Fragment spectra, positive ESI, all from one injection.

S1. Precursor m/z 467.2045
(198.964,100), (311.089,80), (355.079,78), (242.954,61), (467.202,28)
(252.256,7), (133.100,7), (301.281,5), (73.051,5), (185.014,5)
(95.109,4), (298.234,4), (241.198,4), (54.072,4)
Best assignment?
Not annotated. It comes off at 20.1 min.

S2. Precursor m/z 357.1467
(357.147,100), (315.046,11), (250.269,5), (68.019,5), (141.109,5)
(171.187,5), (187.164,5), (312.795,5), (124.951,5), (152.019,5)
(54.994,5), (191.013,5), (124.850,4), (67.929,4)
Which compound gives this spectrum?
No confident match or formula. It comes off at 20.1 min.

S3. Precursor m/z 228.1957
(95.085,100) (C7H11+), (109.101,72) (C8H13+), (210.185,49) (C13H24NO+), (175.148,49) (C13H19+), (83.085,34) (C6H11+)
(81.070,32) (C6H9+), (97.101,25) (C7H13+), (133.101,21) (C10H13+), (193.159,18) (C13H21O+), (119.085,16) (C9H11+)
(67.054,13) (C5H7+), (147.117,12) (C11H15+), (123.117,12) (C9H15+), (69.070,11) (C5H9+)
What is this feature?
Ion formula C13H26NO2+; adduct and structure open. Likely class: Fatty Acyls. It comes off at 21.2 min.

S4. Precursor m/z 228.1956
(95.085,100) (C7H11+), (109.101,68) (C8H13+), (210.185,45) (C13H24NO+), (175.148,44) (C13H19+), (81.070,31) (C6H9+)
(83.085,30) (C6H11+), (97.101,21) (C7H13+), (133.101,18) (C10H13+), (193.158,16) (C13H21O+), (119.085,13) (C9H11+)
(67.054,13) (C5H7+), (69.070,12) (C5H9+), (123.117,12) (C9H15+), (147.116,12) (C11H15+)
What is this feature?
Ion formula C13H26NO2+; adduct and structure open. Likely class: Fatty Acyls. It comes off at 21.2 min.

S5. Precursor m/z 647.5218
(365.266,100) (C20H38NaO4+), (587.500,29) (C36H68NaO4+), (305.244,24) (C18H34NaO2+), (647.520,5) (precursor), (201.764,4)
(398.337,4), (630.473,3), (421.226,3), (295.195,3), (74.038,3)
(110.926,3), (150.946,3), (186.172,3), (223.239,3)
What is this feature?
Ion formula C38H72NaO6+; adduct and structure open. It comes off at 21.9 min.

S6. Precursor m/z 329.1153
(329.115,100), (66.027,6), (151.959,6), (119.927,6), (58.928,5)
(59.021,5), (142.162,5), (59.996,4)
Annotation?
Not annotated. It comes off at 23.7 min.

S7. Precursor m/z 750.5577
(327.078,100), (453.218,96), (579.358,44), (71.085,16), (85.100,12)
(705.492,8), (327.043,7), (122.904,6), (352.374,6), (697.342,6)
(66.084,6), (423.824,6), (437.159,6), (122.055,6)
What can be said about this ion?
No annotation. It comes off at 23.1 min.

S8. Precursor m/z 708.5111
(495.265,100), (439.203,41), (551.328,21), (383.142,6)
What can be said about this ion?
Unassigned. It comes off at 22.8 min.

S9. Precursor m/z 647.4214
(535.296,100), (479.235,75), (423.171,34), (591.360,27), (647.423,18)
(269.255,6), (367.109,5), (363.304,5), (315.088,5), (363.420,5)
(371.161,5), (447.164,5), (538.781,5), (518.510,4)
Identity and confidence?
Unknown. It comes off at 23.1 min.

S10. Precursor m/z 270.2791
(270.279,100) (precursor), (158.154,34) (C9H20NO+), (71.085,6) (C5H11+), (57.070,2) (C4H9+), (102.091,1)
(154.088,1), (196.007,1), (149.834,1), (193.073,1)
Best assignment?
C17H36NO+; most likely C17H35NO as [M+H]+. No structure assigned. It comes off at 20.8 min.
Ranked candidates for C17H35NO [M+H]+: N,N-bis(2-ethylhexyl)formamide, CCCCC(CC)CN(C=O)CC(CC)CCCC 0.28; N,N-dioctylformamide, CCCCCCCCN(C=O)CCCCCCCC 0.06; N-octylnonanamide, CCCCCCCCNC(=O)CCCCCCCC 0.04; other 0.62

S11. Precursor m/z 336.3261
(319.300,100) (C22H39O+), (95.085,84) (C7H11+), (109.101,77) (C8H13+), (81.070,66) (C6H9+), (301.289,64) (C22H37+)
(97.101,59) (C7H13+), (83.085,51) (C6H11+), (123.117,48) (C9H15+), (149.133,41) (C11H17+), (69.070,40) (C5H9+)
(135.117,40) (C10H15+), (121.101,36) (C9H13+), (114.091,32) (C6H12NO+), (336.326,32) (precursor)
Which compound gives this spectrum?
C22H42NO+; most likely C22H41NO as [M+H]+. No structure assigned. It comes off at 21.6 min.

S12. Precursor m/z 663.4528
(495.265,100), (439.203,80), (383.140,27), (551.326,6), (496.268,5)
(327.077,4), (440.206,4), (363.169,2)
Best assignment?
Unassigned. It comes off at 22.8 min.

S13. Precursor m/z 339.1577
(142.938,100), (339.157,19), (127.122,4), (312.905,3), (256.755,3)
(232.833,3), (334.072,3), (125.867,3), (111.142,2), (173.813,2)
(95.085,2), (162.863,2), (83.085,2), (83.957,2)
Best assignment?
Unknown. It comes off at 21.5 min.

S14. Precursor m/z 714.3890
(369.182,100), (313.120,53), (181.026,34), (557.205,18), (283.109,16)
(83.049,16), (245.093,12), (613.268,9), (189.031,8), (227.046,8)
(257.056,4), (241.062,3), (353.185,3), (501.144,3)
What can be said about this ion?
Unassigned. It comes off at 20.8 min.

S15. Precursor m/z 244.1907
(163.148,100) (C12H19+), (97.101,55) (C7H13+), (83.085,49) (C6H11+), (121.101,32) (C9H13+), (181.158,28) (C12H21O+)
(107.085,26) (C8H11+), (81.070,25) (C6H9+), (95.085,22) (C7H11+), (69.070,19) (C5H9+), (111.116,13) (C8H15+)
(93.069,11) (C7H9+), (97.064,11) (C6H9O+), (111.080,10) (C7H11O+), (133.101,9) (C10H13+)
What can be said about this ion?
Ion formula C13H26NO3+; adduct and structure open. It comes off at 21.2 min.

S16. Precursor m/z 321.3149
(321.315,100) (precursor), (97.101,64) (C7H13+), (83.085,56) (C6H11+), (95.085,55) (C7H11+), (69.070,41) (C5H9+)
(109.101,40) (C8H13+), (81.070,39) (C6H9+), (303.305,32) (C22H39+), (111.117,31) (C8H15+), (135.117,27) (C10H15+)
(123.117,25) (C9H15+), (121.101,23) (C9H13+), (149.132,20) (C11H17+), (111.080,13) (C7H11O+)
Annotation?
Ion formula C22H41O+; adduct and structure open. Likely class: Fatty Acyls. It comes off at 22.1 min.

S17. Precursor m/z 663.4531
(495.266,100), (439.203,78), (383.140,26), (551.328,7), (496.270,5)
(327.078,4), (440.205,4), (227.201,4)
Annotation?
Unknown. It comes off at 23.0 min.

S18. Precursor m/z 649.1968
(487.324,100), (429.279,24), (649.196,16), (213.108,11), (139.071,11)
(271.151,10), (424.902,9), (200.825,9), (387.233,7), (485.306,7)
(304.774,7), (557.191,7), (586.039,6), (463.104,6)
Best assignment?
Not annotated. It comes off at 19.0 min.

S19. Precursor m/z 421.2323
(146.982,100) (C2H5NaO4P+), (321.143,81) (C12H27NaO6P+), (221.055,46) (C6H15NaO5P+), (421.232,38) (precursor), (203.044,17) (C6H13NaO4P+)
(322.147,11), (141.089,5) (C6H14NaO2+), (222.058,3)
Which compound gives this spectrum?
C18H39NaO7P+; most likely C18H39O7P as [M+Na]+. No structure assigned. Likely class: Organic phosphoric acids and derivatives. It comes off at 18.8 min.
Ranked candidates for C18H39O7P [M+Na]+: Tri(butoxyethyl)phosphate, CCCCOCCOP(=O)(OCCOCCCC)OCCOCCCC 0.17; other 0.83

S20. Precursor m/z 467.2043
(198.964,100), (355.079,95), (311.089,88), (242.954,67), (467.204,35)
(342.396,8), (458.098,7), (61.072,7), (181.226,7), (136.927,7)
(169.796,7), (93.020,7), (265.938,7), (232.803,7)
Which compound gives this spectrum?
Unknown. It comes off at 20.4 min.

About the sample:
Source given for the study: environmental samples
Mass spectrometer: Q Exactive
Preparation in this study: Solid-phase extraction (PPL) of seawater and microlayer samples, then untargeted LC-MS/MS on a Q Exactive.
Sample: material: sea surface microlayer; setting: seaspray mesocosm; extract: solid-phase extraction (PPL)
Title: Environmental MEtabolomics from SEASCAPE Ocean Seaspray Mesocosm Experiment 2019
